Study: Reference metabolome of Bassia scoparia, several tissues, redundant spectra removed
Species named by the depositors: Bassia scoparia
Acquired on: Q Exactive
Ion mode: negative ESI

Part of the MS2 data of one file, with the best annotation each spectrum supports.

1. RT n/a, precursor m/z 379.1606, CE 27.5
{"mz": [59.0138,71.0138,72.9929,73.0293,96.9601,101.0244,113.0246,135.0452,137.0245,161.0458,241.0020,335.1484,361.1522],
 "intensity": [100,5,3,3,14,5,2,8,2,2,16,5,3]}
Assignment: Ion formula probably C16H27O10-. Confidence 0.83.

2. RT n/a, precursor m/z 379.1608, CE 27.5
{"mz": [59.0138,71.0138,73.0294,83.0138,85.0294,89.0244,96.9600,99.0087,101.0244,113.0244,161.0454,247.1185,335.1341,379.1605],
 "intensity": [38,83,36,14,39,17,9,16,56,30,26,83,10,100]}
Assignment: Assigned ions: 247.1185 C11H19O6-, 101.0244 C4H5O3-, 85.0294 C4H5O2-, 73.0294 C3H5O2-, 71.0138 C3H3O2-, 59.0138 C2H3O2-. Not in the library, but it fragments like 1-Octen-3-yl primeveroside (C=CC(CCCCC)OC1OC(COC2OCC(O)C(O)C2O)C(O)C(O)C1O) offset by -42.0470 = -C3H6. That gives C16H28O10 ([M-H]-).

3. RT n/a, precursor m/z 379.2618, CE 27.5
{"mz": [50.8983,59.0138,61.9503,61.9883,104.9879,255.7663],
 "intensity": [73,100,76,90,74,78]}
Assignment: No annotation.

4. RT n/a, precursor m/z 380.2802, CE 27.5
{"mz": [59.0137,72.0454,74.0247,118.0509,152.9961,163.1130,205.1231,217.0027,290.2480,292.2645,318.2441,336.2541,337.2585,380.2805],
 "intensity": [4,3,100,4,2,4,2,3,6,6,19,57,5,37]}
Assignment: C22H38NO4-; most likely C22H39NO4 as [M-H]-. No structure assigned. Likely class: Carboxylic acids and derivatives. Confidence 0.98.

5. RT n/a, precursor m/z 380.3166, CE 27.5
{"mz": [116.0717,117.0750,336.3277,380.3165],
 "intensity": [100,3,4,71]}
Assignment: Composition C23H42NO3-; not identified further. Likely class: Carboxylic acids and derivatives. Confidence 1.00.
